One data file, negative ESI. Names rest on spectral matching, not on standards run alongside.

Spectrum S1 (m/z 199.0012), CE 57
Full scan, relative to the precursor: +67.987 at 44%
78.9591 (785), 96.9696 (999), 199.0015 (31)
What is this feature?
Ion C4H8O7P-, likely [M-H]- of C4H9O7P; structure open. Elutes at 8.0 min.
Peaks:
- 78.9591 O3P-
- 96.9696 H2O4P-
- 199.0015 precursor
Structure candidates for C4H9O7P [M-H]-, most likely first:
- COC(=O)C(O)COP(=O)(O)O (in silico), p=0.11
- Erythrose 4-phosphate, O=CC(O)C(O)COP(=O)(O)O, p=0.10
- COC(COP(=O)(O)O)C(=O)O (in silico), p=0.05
- not listed, p=0.74

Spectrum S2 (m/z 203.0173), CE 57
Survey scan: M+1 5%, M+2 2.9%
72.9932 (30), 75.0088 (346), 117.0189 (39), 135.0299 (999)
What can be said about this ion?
Ion formula C5H8NaO7-; adduct and structure open. Another ion of the same compound would help confirm this. Elutes at 8.1 min.
Peaks:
- 75.0088 C2H3O3-
- 135.0299 C4H7O5- loss of CHNaO2

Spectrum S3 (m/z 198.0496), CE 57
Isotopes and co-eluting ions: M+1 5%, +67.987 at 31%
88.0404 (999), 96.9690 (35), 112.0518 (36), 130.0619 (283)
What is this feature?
Ion C5H9N3NaO4-, likely [M-H+HCOONa]- of C4H9N3O2; structure open. Another ion of the same compound would help confirm this. Elutes at 8.1 min.
Peaks:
- 88.0404 C3H6NO2-
- 130.0619 C4H8N3O2- loss of CHNaO2

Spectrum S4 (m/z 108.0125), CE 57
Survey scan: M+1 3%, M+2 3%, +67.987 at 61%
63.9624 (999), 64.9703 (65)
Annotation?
Ion C2H6NO2S-, likely [M-H]- of C2H7NO2S; structure open. Elutes at 8.1 min.
Peaks:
- 64.9703 HO2S- loss of C2H5N
Structure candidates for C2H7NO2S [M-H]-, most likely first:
- Hypotaurine, NCCS(=O)O, p=0.44
- N-methylmethanesulfonamide, CNS(C)(=O)=O, p=0.05
- not listed, p=0.51

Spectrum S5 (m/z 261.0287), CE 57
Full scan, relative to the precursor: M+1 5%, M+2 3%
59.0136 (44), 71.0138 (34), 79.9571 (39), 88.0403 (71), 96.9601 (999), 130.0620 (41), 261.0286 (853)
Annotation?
Ion C6H13O9S-, likely [M-H]- of C6H14O9S; structure open. Likely class: Organic sulfuric acids and derivatives. Elutes at 8.1 min.
Peaks:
- 59.0136 C2H3O2-
- 96.9601 HO4S-
- 261.0286 precursor
Structure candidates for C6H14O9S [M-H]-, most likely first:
- O=S(=O)(O)OCC(O)C(O)C(O)C(O)CO (in silico), p=0.11
- not listed, p=0.89

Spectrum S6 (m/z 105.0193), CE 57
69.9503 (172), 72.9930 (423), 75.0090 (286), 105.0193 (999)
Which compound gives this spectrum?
Ion C3H5O4-, likely [M-H]- of C3H6O4; structure open. Elutes at 8.1 min.
Peaks:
- 72.9930 C2HO3- loss of CH4O
- 75.0090 C2H3O3- loss of CH2O
- 105.0193 precursor
Structure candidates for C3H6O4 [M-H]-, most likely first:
- Glyceric acid, O=C(O)C(O)CO, p=0.34
- 2-hydroxy-2-(hydroxymethoxy)acetaldehyde, O=CC(O)OCO, p=0.14
- 1,1,3-trihydroxypropan-2-one, O=C(CO)C(O)O (in silico), p=0.05
- not listed, p=0.47

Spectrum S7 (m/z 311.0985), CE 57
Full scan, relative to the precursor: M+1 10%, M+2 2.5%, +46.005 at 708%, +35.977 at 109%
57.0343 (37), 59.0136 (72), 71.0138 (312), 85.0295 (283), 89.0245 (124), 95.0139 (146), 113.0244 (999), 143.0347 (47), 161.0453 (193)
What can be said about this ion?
Ion C11H19O10-, likely [M-H]- of C11H20O10; structure open. Likely class: Organooxygen compounds. Elutes at 8.1 min.
Peaks:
- 59.0136 C2H3O2-
- 71.0138 C3H3O2-
- 85.0295 C4H5O2-
- 89.0245 C3H5O3-
- 95.0139 C5H3O2-
- 113.0244 C5H5O3-
- 143.0347 C6H7O4-
- 161.0453 C6H9O5-
Structure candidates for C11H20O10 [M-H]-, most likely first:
- Arabino-galactose, OCC1OC(O)C(O)C(OC2OCC(O)C(O)C2O)C1O, p=0.14
- beta-Gal-(1->3)-Ara, OCC1OC(OC2C(O)COC(O)C2O)C(O)C(O)C1O, p=0.04
- OCC(O)C1OC(OC2C(O)OCC(O)C2O)C(O)C1O, p=0.03
- not listed, p=0.79

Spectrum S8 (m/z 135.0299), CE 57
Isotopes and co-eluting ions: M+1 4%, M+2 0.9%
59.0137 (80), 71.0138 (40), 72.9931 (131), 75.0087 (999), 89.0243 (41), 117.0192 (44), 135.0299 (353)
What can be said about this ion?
[M-H]- of Threonic acid (C4H8O5); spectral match. O=C(O)C(O)C(O)CO. Class: Organic oxygen compounds > Organooxygen compounds. Co-elutes with S2, which gives this ion as a fragment: possibly formed in the source. Elutes at 8.1 min.
Peaks:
- 59.0137 C2H3O2- acetate or sugar cross-ring ion
- 71.0138 C3H3O2- loss of CH2O2 + H2O
- 72.9931 C2HO3- loss of C2H6O2
- 75.0087 C2H3O3- loss of C2H4O2
- 89.0243 C3H5O3- loss of CH2O2
- 117.0192 C4H5O4- loss of H2O
- 135.0299 precursor

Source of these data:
Organism or sample type: Homo sapiens
Mass spectrometer: Thermo Q Exactive HF hybrid Orbitrap
Preparation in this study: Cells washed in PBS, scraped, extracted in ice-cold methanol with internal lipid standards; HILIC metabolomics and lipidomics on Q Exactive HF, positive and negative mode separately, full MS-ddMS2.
Material: A549 cells
Strain: A549
Time: 4 days
Treatment: mock infection (DMEM only)
Run details: genotype: Human
Study: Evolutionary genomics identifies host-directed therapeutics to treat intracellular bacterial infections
